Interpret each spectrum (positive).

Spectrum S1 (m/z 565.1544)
99.008 <101> [C4H3O3+]
245.026 <104>
271.057 <122>
283.059 <427> [C16H11O5+]
291.034 <1000> [C10H11O10+]
313.069 <841> [C17H13O6+]
314.072 <116>
323.094 <112> [C19H15O5+]
337.070 <370> [C19H13O6+]
367.080 <104> [C20H15O7+]
397.091 <304> [C21H17O8+]
415.102 <240> [C21H19O9+]
433.113 <969> [C21H21O10+]
565.153 <854> [precursor]
Result: Composition C26H29O14+; not identified further. Estimated probability 1.00. RT = 1.8 min

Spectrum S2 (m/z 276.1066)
84.081 <47> [C5H10N+]
85.065 <53> [C5H9O+]
102.090 <122> [C5H12NO+]
126.089 <57>
144.100 <874> [C7H14NO2+]
145.104 <87>
148.095 <44>
172.096 <129> [C8H14NO3+]
177.054 <70> [C10H9O3+ (CH9NO4 lost)]
190.107 <396> [C8H16NO4+ (C3H2O3 lost)]
234.093 <63>
240.088 <86> [C11H14NO5+ (2 H2O lost)]
258.097 <155> [C11H16NO6+ (H2O lost)]
276.106 <1000> [precursor]
Result: Ion C11H18NO7+, likely [M+H]+ of C11H17NO7; structure open. Estimated probability 0.96. RT = 1.3 min

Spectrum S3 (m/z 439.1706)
127.040 <19> [C6H7O3+]
145.049 <22> [C6H9O4+]
148.075 <157> [C9H10NO+]
149.076 <19>
160.075 <377> [C10H10NO+]
161.078 <54>
190.088 <26>
191.115 <46>
192.119 <16>
202.087 <35> [C12H12NO2+]
203.026 <25>
396.187 <16>
439.170 <1000> [precursor]
Result: Ion C20H27N2O9+, likely [M+H]+ of C20H26N2O9; structure open. Estimated probability 0.96. RT = 1.3 min.
Ranked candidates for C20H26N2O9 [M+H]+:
CNCCc1c[nH]c2ccc(OC3OC(COC(=O)CC(=O)O)C(O)C(O)C3O)cc12 (in silico), p=0.18
other, p=0.82

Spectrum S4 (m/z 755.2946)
107.050 <128> [C7H7O+]
176.068 <168>
177.051 <300> [C8H10NaO3+]
207.061 <150>
249.056 <156>
303.104 <514> [C11H20NaO8+]
344.160 <153>
369.112 <144>
389.144 <1000>
390.145 <165>
395.096 <150>
409.112 <208>
435.076 <159> [C14H20NaO14+]
499.603 <131>
Result: Ion C30H52NaO20+, likely [2M+Na]+ of C15H26O10; structure open. Another ion of the same compound would help confirm this. Estimated probability 0.91. RT = 1.7 min

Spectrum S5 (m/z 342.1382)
85.028 <317> [C4H5O2+]
105.017 <1000> [C3H5O4+]
127.038 <1000> [C6H7O3+]
145.048 <786> [C6H9O4+]
147.041 <198>
151.037 <185> [C8H7O3+]
231.047 <569>
237.028 <238>
249.059 <793> [C9H13O8+ (C3H11NO2 lost)]
263.057 <206>
289.090 <407> [C12H17O8+ (2 H2O + NH3 lost)]
307.102 <437> [C12H19O9+ (H2O + NH3 lost)]
325.110 <302> [C12H21O10+ (NH3 lost)]
340.081 <349>
Result: Ion C12H24NO10+, likely [M+NH4]+ of C12H20O10; structure open. Estimated probability 0.95. RT = 1.1 min

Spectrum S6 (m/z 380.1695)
105.031 <25>
112.023 <16> [CH6NO5+]
173.079 <17>
174.090 <100> [C11H12NO+]
200.106 <49> [C13H14NO+]
218.116 <365> [C13H16NO2+]
219.121 <60>
228.101 <28> [C14H14NO2+]
260.126 <22>
301.033 <16>
336.143 <43> [C17H22NO6+ (C2H4O lost)]
337.051 <33>
378.170 <16>
380.169 <1000> [precursor]
Result: Ion C19H26NO7+, likely [M+H]+ of C19H25NO7; structure open. Estimated probability 0.94. RT = 1.6 min

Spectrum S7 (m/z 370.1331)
85.028 <226> [C4H5O2+]
105.017 <586> [C3H5O4+]
109.029 <158> [C6H5O2+]
127.038 <758> [C6H7O3+]
145.048 <727> [C6H9O4+]
159.029 <166> [C6H7O5+]
177.052 <500>
195.066 <151> [C10H11O4+]
206.042 <234>
217.048 <190>
231.048 <607>
249.060 <1000> [C9H13O8+]
353.085 <258>
370.133 <311> [precursor]
Result: Ion C13H24NO11+, likely [M+NH4]+ of C13H20O11; structure open. Estimated probability 0.94. RT = 1.3 min

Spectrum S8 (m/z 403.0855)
85.028 <465> [C4H5O2+]
87.007 <186> [C3H3O3+]
97.027 <188> [C5H5O2+]
99.046 <127>
105.017 <358> [C3H5O4+]
127.037 <788>
145.048 <1000> [C6H9O4+]
159.027 <322> [C6H7O5+]
177.055 <747> [C10H9O3+]
213.037 <126> [C9H9O6+]
221.117 <163>
231.049 <303> [C9H11O7+]
239.127 <769>
249.058 <225> [C9H13O8+]
Result: Ion C16H19O12+, likely [M+H]+ of C16H18O12; structure open. Estimated probability 0.93. RT = 1.6 min

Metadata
Species: Citrus sinensis
Acquired on: maXis 4G
Preparation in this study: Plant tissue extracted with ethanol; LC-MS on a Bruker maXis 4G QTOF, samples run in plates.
Material: Leaf
Hlb disease rating: 4
Strain: Temple
Genotype: rootstock: Cleopatra Mandarin
Study: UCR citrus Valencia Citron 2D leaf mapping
